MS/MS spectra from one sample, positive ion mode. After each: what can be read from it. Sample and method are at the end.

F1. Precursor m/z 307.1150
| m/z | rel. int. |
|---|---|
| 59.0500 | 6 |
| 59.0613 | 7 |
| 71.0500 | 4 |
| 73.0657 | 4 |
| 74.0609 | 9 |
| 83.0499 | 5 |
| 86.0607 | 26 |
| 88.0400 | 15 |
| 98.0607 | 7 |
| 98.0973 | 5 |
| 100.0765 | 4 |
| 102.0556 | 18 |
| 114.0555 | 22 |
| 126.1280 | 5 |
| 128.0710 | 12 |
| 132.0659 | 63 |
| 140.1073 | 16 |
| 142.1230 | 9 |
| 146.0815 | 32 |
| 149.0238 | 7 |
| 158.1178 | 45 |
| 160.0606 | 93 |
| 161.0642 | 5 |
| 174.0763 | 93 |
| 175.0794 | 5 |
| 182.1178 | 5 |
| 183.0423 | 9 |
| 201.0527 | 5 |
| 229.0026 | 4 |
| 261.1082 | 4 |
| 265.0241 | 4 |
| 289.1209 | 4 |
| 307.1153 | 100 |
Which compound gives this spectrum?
Ion C11H19N2O8+, likely [M+H]+ of C11H18N2O8; structure open. Likely class: Carboxylic acids and derivatives. (p = 0.91). tR 0.8 min.
Candidates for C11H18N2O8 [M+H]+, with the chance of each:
  CC(C(=O)O)N(CCN(CC(=O)O)CC(=O)O)CC(=O)O, p=0.35
  CC(CN(CC(=O)O)CC(=O)O)N(CC(=O)O)CC(=O)O, p=0.09
  O=C(O)CN(CCCN(CC(=O)O)CC(=O)O)CC(=O)O, p=0.05
  other, p=0.51
Peak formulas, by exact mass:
  m/z 59.0500 C3H7O+
  m/z 59.0613 C2H7N2+
  m/z 71.0500 C4H7O+
  m/z 73.0657 C4H9O+
  m/z 74.0609 C3H8NO+
  m/z 83.0499 C5H7O+
  m/z 86.0607 C4H8NO+
  m/z 88.0400 C3H6NO2+
  m/z 98.0607 C5H8NO+
  m/z 98.0973 C6H12N+
  m/z 100.0765 C5H10NO+
  m/z 102.0556 C4H8NO2+
  m/z 114.0555 C5H8NO2+
  m/z 126.1280 C8H16N+
  m/z 128.0710 C6H10NO2+
  m/z 132.0659 C5H10NO3+
  m/z 140.1073 C8H14NO+
  m/z 142.1230 C8H16NO+
  m/z 146.0815 C6H12NO3+
  m/z 149.0238 C8H5O3+
  m/z 158.1178 C8H16NO2+
  m/z 160.0606 C6H10NO4+
  m/z 174.0763 C7H12NO4+
  m/z 182.1178 C10H16NO2+
  m/z 201.0527 C7H9N2O5+
  m/z 261.1082 C10H17N2O6+
  m/z 307.1153 C11H19N2O8+ precursor

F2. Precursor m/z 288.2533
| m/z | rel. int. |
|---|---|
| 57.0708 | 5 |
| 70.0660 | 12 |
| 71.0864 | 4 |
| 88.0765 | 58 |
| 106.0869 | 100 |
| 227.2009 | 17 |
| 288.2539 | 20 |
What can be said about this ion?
Putatively Lauryl diethanolamide (C16H33NO3, [M+H]+): C(CO)N(CCO)C(=O)CCCCCCCCCCC Chain isomers are possible. tR 1.1 min.
Peak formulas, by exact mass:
  m/z 57.0708 C4H9+
  m/z 70.0660 C4H8N+
  m/z 71.0864 C5H11+
  m/z 88.0765 C4H10NO+
  m/z 106.0869 C4H12NO2+
  m/z 227.2009 C14H27O2+
  m/z 288.2539 C16H34NO3+ precursor

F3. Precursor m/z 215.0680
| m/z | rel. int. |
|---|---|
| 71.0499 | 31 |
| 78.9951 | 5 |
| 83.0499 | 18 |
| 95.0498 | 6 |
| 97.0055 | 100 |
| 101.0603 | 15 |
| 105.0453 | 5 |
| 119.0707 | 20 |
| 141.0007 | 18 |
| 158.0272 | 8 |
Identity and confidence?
Ion C6H16O6P+, likely [M+H]+ of C6H15O6P; structure open. Likely class: Organic phosphonic acids and derivatives. (p = 0.98). tR 0.6 min.
Candidates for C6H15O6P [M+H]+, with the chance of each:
  CP(=O)(O)OCC(CO)(CO)CO (in silico), p=0.19
  CC(O)(CO)C(O)COP(C)(=O)O, p=0.03
  other, p=0.78
Peak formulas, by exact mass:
  m/z 71.0499 C4H7O+
  m/z 83.0499 C5H7O+
  m/z 95.0498 C6H7O+
  m/z 97.0055 CH6O3P+
  m/z 101.0603 C5H9O2+
  m/z 119.0707 C5H11O3+

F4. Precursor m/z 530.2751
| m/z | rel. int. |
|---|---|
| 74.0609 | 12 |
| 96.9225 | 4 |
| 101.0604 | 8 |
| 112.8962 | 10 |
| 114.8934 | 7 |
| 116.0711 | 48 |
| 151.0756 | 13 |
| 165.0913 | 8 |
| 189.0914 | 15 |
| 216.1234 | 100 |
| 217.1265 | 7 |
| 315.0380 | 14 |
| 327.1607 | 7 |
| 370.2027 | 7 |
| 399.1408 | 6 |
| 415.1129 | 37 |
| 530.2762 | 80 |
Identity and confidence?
Ion C29H40NO8+, likely [M]+ of C29H40NO8; structure open. Likely class: Isoquinolines and derivatives. (p = 0.93). tR 0.7 min.
Peak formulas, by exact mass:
  m/z 74.0609 C3H8NO+
  m/z 101.0604 C5H9O2+
  m/z 116.0711 C5H10NO2+
  m/z 151.0756 C9H11O2+
  m/z 165.0913 C10H13O2+
  m/z 189.0914 C12H13O2+
  m/z 216.1234 C10H18NO4+
  m/z 315.0380 C15H9NO7+•
  m/z 327.1607 C20H23O4+
  m/z 370.2027 C22H28NO4+
  m/z 530.2762 C29H40NO8+ precursor

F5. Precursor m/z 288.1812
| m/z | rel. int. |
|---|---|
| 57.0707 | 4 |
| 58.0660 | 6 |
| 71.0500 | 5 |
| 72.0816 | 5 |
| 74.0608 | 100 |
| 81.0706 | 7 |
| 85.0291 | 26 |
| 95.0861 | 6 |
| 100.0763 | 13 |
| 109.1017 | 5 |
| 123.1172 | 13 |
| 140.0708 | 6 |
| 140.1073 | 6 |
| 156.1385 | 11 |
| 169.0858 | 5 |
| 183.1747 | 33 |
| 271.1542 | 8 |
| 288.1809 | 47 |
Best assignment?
The ion is C14H26NO5+. (p = 1.00). tR 0.8 min.
Peak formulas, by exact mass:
  m/z 57.0707 C4H9+
  m/z 58.0660 C3H8N+
  m/z 71.0500 C4H7O+
  m/z 72.0816 C4H10N+
  m/z 74.0608 C3H8NO+
  m/z 81.0706 C6H9+
  m/z 85.0291 C4H5O2+
  m/z 95.0861 C7H11+
  m/z 100.0763 C5H10NO+
  m/z 109.1017 C8H13+
  m/z 123.1172 C9H15+
  m/z 140.0708 C7H10NO2+
  m/z 140.1073 C8H14NO+
  m/z 156.1385 C9H18NO+
  m/z 169.0858 C9H13O3+
  m/z 183.1747 C12H23O+
  m/z 271.1542 C14H23O5+
  m/z 288.1809 C14H26NO5+ precursor

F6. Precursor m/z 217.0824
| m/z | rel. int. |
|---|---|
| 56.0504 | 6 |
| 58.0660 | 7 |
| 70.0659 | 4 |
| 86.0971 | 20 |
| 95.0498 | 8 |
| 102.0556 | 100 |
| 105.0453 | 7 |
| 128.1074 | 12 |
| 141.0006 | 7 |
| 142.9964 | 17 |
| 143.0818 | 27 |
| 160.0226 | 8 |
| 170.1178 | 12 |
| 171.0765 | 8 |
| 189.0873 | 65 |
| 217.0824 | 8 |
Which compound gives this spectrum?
Ion C8H13N2O5+, likely [M+H]+ of C8H12N2O5; structure open. Likely class: Carboxylic acids and derivatives. (p = 0.84). tR 0.8 min.
Candidates, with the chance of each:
  2-[4-(carboxymethyl)-3-oxopiperazin-1-yl]acetic acid, O=C(O)CN1CCN(CC(=O)O)C(=O)C1 as [M+H]+, p=0.10
  Ethylenediaminetriacetic acid, O=C(O)CNCCN(CC(=O)O)CC(=O)O as [M+H-H2O]+, p=0.03
  other, p=0.87
Peak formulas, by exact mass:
  m/z 56.0504 C3H6N+
  m/z 58.0660 C3H8N+
  m/z 70.0659 C4H8N+
  m/z 86.0971 C5H12N+
  m/z 95.0498 C6H7O+
  m/z 102.0556 C4H8NO2+
  m/z 105.0453 C6H5N2+
  m/z 143.0818 C6H11N2O2+
  m/z 171.0765 C7H11N2O3+
  m/z 189.0873 C7H13N2O4+
  m/z 217.0824 C8H13N2O5+ precursor

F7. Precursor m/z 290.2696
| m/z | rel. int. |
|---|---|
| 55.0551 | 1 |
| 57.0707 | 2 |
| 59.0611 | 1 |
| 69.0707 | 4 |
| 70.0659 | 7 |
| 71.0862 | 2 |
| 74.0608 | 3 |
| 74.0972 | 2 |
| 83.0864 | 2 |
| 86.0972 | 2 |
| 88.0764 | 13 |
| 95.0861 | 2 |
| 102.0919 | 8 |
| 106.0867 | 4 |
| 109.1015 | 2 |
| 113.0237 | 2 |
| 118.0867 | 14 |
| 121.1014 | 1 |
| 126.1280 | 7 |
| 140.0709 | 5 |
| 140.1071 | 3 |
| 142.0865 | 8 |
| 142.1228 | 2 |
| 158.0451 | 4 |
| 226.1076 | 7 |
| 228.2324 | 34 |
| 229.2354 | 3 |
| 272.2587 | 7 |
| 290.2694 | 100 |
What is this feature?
The ion is C16H36NO3+. (p = 0.99). tR 0.8 min.
Peak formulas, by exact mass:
  m/z 55.0551 C4H7+
  m/z 57.0707 C4H9+
  m/z 69.0707 C5H9+
  m/z 70.0659 C4H8N+
  m/z 71.0862 C5H11+
  m/z 74.0608 C3H8NO+
  m/z 74.0972 C4H12N+
  m/z 83.0864 C6H11+
  m/z 86.0972 C5H12N+
  m/z 88.0764 C4H10NO+
  m/z 95.0861 C7H11+
  m/z 102.0919 C5H12NO+
  m/z 106.0867 C4H12NO2+
  m/z 109.1015 C8H13+
  m/z 118.0867 C5H12NO2+
  m/z 121.1014 C9H13+
  m/z 126.1280 C8H16N+
  m/z 140.1071 C8H14NO+
  m/z 142.1228 C8H16NO+
  m/z 228.2324 C14H30NO+
  m/z 272.2587 C16H34NO2+
  m/z 290.2694 C16H36NO3+ precursor

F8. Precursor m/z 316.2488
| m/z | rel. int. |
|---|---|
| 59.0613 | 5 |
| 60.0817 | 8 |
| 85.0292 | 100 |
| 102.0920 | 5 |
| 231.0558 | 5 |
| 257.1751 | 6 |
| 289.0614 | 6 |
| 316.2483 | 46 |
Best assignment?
Lipid CAR 10:0 (C17H33NO4, [M+H]+), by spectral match. tR 0.8 min.
Peak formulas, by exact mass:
  m/z 60.0817 C3H10N+
  m/z 85.0292 C4H5O2+
  m/z 257.1751 C14H25O4+
  m/z 316.2483 C17H34NO4+ precursor

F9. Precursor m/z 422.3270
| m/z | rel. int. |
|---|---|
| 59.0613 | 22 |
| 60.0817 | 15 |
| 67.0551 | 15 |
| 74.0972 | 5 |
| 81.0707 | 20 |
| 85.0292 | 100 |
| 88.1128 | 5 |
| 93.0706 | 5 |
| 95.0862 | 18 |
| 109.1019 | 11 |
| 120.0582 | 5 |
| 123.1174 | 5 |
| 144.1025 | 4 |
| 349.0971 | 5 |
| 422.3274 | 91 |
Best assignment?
The ion is C25H44NO4+. Likely class: Fatty Acyls. (p = 1.00). tR 1.1 min.
Peak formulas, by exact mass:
  m/z 60.0817 C3H10N+
  m/z 67.0551 C5H7+
  m/z 74.0972 C4H12N+
  m/z 81.0707 C6H9+
  m/z 85.0292 C4H5O2+
  m/z 88.1128 C5H14N+
  m/z 93.0706 C7H9+
  m/z 95.0862 C7H11+
  m/z 109.1019 C8H13+
  m/z 123.1174 C9H15+
  m/z 144.1025 C7H14NO2+
  m/z 422.3274 C25H44NO4+ precursor

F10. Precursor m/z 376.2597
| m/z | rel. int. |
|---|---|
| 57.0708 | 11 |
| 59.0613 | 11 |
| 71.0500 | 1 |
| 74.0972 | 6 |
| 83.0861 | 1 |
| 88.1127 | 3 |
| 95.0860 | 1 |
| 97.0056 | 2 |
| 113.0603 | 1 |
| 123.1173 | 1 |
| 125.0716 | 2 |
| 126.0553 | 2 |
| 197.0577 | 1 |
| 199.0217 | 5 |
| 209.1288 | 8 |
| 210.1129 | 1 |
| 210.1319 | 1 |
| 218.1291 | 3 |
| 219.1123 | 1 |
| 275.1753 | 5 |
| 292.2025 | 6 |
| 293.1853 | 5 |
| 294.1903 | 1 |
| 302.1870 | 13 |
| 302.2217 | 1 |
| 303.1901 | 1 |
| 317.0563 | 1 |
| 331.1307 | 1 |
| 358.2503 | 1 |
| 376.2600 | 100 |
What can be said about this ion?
The ion is C21H34N3O3+. Likely class: Benzene and substituted derivatives. (p = 0.99). tR 0.9 min.
Peak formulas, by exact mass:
  m/z 57.0708 C4H9+
  m/z 59.0613 C2H7N2+
  m/z 71.0500 C4H7O+
  m/z 74.0972 C4H12N+
  m/z 83.0861 C6H11+
  m/z 88.1127 C5H14N+
  m/z 95.0860 C7H11+
  m/z 113.0603 C6H9O2+
  m/z 123.1173 C9H15+
  m/z 125.0716 C6H9N2O+
  m/z 126.0553 C6H8NO2+
  m/z 209.1288 C11H17N2O2+
  m/z 210.1129 C11H16NO3+
  m/z 218.1291 C12H16N3O+
  m/z 275.1753 C16H23N2O2+
  m/z 292.2025 C16H26N3O2+
  m/z 302.1870 C17H24N3O2+
  m/z 358.2503 C21H32N3O2+
  m/z 376.2600 C21H34N3O3+ precursor

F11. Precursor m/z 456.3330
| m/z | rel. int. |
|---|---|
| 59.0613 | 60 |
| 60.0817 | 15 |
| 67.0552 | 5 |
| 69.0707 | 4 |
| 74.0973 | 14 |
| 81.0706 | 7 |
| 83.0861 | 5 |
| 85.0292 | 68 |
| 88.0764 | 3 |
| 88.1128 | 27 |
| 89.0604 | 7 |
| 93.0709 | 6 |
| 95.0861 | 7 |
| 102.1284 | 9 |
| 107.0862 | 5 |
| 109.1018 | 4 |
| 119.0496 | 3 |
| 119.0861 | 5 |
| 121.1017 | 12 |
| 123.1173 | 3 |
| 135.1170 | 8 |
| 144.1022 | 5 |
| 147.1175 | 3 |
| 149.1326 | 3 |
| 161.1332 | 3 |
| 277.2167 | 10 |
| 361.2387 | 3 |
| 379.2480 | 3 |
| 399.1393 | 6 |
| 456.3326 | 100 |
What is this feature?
acylcarnitine; CAR 18:2;O2; C25H45NO6; [M+H]+. The places of the oxygens and of any double bond are not determined. tR 0.8 min.
Peak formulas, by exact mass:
  m/z 60.0817 C3H10N+
  m/z 67.0552 C5H7+
  m/z 69.0707 C5H9+
  m/z 74.0973 C4H12N+
  m/z 81.0706 C6H9+
  m/z 83.0861 C6H11+
  m/z 85.0292 C4H5O2+
  m/z 88.0764 C4H10NO+
  m/z 88.1128 C5H14N+
  m/z 93.0709 C7H9+
  m/z 95.0861 C7H11+
  m/z 102.1284 C6H16N+
  m/z 107.0862 C8H11+
  m/z 109.1018 C8H13+
  m/z 119.0496 C8H7O+
  m/z 119.0861 C9H11+
  m/z 121.1017 C9H13+
  m/z 123.1173 C9H15+
  m/z 135.1170 C10H15+
  m/z 144.1022 C7H14NO2+
  m/z 147.1175 C11H15+
  m/z 149.1326 C11H17+
  m/z 161.1332 C12H17+
  m/z 277.2167 C18H29O2+
  m/z 361.2387 C22H33O4+
  m/z 379.2480 C22H35O5+
  m/z 456.3326 C25H46NO6+ precursor

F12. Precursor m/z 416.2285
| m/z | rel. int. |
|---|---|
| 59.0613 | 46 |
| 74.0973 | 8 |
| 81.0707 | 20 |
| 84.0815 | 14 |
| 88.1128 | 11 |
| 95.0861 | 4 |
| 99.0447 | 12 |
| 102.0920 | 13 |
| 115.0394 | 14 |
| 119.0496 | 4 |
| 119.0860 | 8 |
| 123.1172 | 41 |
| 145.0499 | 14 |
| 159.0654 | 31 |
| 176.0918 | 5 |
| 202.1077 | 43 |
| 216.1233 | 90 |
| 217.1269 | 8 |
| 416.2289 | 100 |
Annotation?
Ion C20H34NO8+, likely [M+H]+ of C20H33NO8; structure open. (p = 0.92). tR 0.8 min.
Peak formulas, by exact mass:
  m/z 74.0973 C4H12N+
  m/z 81.0707 C6H9+
  m/z 84.0815 C5H10N+
  m/z 88.1128 C5H14N+
  m/z 95.0861 C7H11+
  m/z 99.0447 C5H7O2+
  m/z 102.0920 C5H12NO+
  m/z 115.0394 C5H7O3+
  m/z 119.0496 C8H7O+
  m/z 119.0860 C9H11+
  m/z 123.1172 C9H15+
  m/z 145.0499 C6H9O4+
  m/z 159.0654 C7H11O4+
  m/z 176.0918 C7H14NO4+
  m/z 202.1077 C9H16NO4+
  m/z 216.1233 C10H18NO4+
  m/z 416.2289 C20H34NO8+ precursor

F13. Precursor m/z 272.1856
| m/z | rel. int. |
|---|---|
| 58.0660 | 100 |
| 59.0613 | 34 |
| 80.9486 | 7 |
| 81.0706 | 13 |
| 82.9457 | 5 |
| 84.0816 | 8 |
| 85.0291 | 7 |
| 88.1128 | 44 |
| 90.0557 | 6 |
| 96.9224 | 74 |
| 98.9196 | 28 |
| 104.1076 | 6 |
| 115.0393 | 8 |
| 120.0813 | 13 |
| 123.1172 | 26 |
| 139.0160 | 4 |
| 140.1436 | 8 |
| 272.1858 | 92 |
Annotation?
Ion C14H26NO4+, likely [M+H]+ of C14H25NO4; structure open. (p = 0.95). tR 0.7 min.
Candidates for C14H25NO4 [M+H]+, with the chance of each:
  CC1(C)CC(OC(=O)CCCC(=O)O)CC(C)(C)N1, p=0.28
  COC(=O)CCC(=O)OC1CC(C)(C)NC(C)(C)C1, p=0.21
  other, p=0.51
Peak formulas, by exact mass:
  m/z 58.0660 C3H8N+
  m/z 81.0706 C6H9+
  m/z 84.0816 C5H10N+
  m/z 85.0291 C4H5O2+
  m/z 88.1128 C5H14N+
  m/z 90.0557 C3H8NO2+
  m/z 104.1076 C5H14NO+
  m/z 115.0393 C5H7O3+
  m/z 120.0813 C8H10N+
  m/z 123.1172 C9H15+
  m/z 140.1436 C9H18N+
  m/z 272.1858 C14H26NO4+ precursor

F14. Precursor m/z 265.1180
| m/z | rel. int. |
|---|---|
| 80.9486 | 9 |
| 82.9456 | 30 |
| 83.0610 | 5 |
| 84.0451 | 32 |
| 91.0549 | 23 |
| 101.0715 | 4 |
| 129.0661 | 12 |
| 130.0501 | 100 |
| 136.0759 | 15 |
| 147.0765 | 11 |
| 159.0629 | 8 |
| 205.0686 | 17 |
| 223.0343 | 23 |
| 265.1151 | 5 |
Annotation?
The ion is C13H17N2O4+. May be an in-source fragment. (p = 1.00). tR 0.7 min.
Peak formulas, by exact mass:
  m/z 83.0610 C4H7N2+
  m/z 84.0451 C4H6NO+
  m/z 91.0549 C7H7+
  m/z 101.0715 C4H9N2O+
  m/z 129.0661 C5H9N2O2+
  m/z 130.0501 C5H8NO3+
  m/z 136.0759 C8H10NO+
  m/z 147.0765 C5H11N2O3+

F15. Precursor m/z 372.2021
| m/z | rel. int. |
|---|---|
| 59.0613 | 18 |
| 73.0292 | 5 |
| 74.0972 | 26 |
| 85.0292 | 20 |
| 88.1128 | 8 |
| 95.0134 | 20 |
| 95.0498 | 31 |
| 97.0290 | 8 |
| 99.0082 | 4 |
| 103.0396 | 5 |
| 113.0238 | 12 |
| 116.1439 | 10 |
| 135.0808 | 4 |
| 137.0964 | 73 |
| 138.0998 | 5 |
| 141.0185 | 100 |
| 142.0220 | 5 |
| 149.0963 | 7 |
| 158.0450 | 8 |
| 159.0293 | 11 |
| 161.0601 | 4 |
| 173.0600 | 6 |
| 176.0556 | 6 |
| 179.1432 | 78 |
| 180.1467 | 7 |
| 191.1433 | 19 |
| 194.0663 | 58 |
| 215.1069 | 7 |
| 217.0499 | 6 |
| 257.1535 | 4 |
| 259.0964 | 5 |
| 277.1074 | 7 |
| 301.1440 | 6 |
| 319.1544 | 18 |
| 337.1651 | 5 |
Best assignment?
The ion is C18H30NO7+. (p = 0.99). tR 0.8 min.
Peak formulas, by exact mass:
  m/z 73.0292 C3H5O2+
  m/z 85.0292 C4H5O2+
  m/z 95.0134 C5H3O2+
  m/z 95.0498 C6H7O+
  m/z 97.0290 C5H5O2+
  m/z 99.0082 C4H3O3+
  m/z 103.0396 C4H7O3+
  m/z 113.0238 C5H5O3+
  m/z 135.0808 C9H11O+
  m/z 137.0964 C9H13O+
  m/z 141.0185 C6H5O4+
  m/z 149.0963 C10H13O+
  m/z 158.0450 C6H8NO4+
  m/z 159.0293 C6H7O5+
  m/z 161.0601 C10H9O2+
  m/z 173.0600 C11H9O2+
  m/z 176.0556 C6H10NO5+
  m/z 179.1432 C12H19O+
  m/z 191.1433 C13H19O+
  m/z 194.0663 C6H12NO6+
  m/z 257.1535 C17H21O2+
  m/z 259.0964 C15H15O4+
  m/z 277.1074 C15H17O5+
  m/z 301.1440 C18H21O4+
  m/z 319.1544 C18H23O5+
  m/z 337.1651 C18H25O6+

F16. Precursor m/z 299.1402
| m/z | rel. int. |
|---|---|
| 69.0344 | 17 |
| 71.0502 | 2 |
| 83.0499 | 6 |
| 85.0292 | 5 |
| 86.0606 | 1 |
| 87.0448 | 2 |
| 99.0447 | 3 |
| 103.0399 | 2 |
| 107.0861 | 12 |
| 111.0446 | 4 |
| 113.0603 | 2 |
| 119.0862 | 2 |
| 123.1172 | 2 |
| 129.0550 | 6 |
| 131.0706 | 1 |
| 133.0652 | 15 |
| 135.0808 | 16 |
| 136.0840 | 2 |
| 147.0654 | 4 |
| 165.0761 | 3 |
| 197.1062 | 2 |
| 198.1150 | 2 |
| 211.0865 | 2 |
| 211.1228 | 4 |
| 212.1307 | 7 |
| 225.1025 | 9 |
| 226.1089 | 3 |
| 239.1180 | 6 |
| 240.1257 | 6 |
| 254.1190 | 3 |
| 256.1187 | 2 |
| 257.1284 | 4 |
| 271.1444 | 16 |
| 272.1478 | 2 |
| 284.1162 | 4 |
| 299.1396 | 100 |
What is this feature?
The ion is best explained as C17H19N2O3+. tR 0.8 min.
Peak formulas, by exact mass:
  m/z 69.0344 C4H5O+
  m/z 71.0502 C4H7O+
  m/z 83.0499 C5H7O+
  m/z 85.0292 C4H5O2+
  m/z 86.0606 C4H8NO+
  m/z 87.0448 C4H7O2+
  m/z 99.0447 C5H7O2+
  m/z 103.0399 C4H7O3+
  m/z 107.0861 C8H11+
  m/z 111.0446 C6H7O2+
  m/z 113.0603 C6H9O2+
  m/z 119.0862 C9H11+
  m/z 123.1172 C9H15+
  m/z 129.0550 C6H9O3+
  m/z 131.0706 C6H11O3+
  m/z 133.0652 C9H9O+
  m/z 135.0808 C9H11O+
  m/z 197.1062 C10H15NO3+•
  m/z 211.0865 C13H11N2O+
  m/z 211.1228 C14H15N2+
  m/z 212.1307 C14H16N2+•
  m/z 225.1025 C14H13N2O+
  m/z 239.1180 C15H15N2O+
  m/z 240.1257 C15H16N2O+•
  m/z 254.1190 C16H16NO2+
  m/z 257.1284 C15H17N2O2+
  m/z 271.1444 C16H19N2O2+
  m/z 284.1162 C16H16N2O3+•
  m/z 299.1396 C17H19N2O3+ precursor

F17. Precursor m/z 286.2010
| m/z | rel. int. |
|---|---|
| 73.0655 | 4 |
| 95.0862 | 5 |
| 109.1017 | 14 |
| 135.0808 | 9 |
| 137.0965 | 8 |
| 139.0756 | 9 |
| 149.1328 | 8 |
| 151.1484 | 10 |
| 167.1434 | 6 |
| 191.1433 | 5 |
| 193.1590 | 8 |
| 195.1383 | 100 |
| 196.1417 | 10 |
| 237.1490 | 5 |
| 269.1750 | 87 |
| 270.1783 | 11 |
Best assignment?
The ion is C15H28NO4+. (p = 1.00). tR 0.9 min.
Peak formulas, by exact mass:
  m/z 73.0655 C4H9O+
  m/z 95.0862 C7H11+
  m/z 109.1017 C8H13+
  m/z 135.0808 C9H11O+
  m/z 137.0965 C9H13O+
  m/z 139.0756 C8H11O2+
  m/z 149.1328 C11H17+
  m/z 151.1484 C11H19+
  m/z 167.1434 C11H19O+
  m/z 191.1433 C13H19O+
  m/z 193.1590 C13H21O+
  m/z 195.1383 C12H19O2+
  m/z 237.1490 C14H21O3+
  m/z 269.1750 C15H25O4+

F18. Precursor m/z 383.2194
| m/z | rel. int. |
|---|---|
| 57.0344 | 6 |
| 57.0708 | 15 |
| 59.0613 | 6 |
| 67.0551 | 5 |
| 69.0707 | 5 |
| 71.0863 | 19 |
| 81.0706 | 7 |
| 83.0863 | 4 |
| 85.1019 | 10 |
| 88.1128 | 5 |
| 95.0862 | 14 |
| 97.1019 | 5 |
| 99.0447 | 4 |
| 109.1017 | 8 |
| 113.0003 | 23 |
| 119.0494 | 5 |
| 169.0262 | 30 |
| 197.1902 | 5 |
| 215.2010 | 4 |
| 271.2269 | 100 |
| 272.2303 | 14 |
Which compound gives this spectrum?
Ion C17H36O7P+, likely [M+H]+ of C17H35O7P; structure open. (p = 0.95). tR 1.0 min.
Candidates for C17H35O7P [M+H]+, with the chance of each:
  CCCCCCCCCCCCC(=O)OCC(O)COP(=O)(O)OC (in silico), p=0.15
  other, p=0.85
Peak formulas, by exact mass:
  m/z 57.0344 C3H5O+
  m/z 57.0708 C4H9+
  m/z 67.0551 C5H7+
  m/z 69.0707 C5H9+
  m/z 71.0863 C5H11+
  m/z 81.0706 C6H9+
  m/z 83.0863 C6H11+
  m/z 85.1019 C6H13+
  m/z 95.0862 C7H11+
  m/z 97.1019 C7H13+
  m/z 99.0447 C5H7O2+
  m/z 109.1017 C8H13+
  m/z 113.0003 CH6O4P+
  m/z 119.0494 C8H7O+
  m/z 169.0262 C4H10O5P+
  m/z 197.1902 C13H25O+
  m/z 215.2010 C13H27O2+
  m/z 271.2269 C16H31O3+

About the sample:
Sample origin: Homo sapiens
Material: plasma
Extract: chloroform/methanol (2:1)
Title: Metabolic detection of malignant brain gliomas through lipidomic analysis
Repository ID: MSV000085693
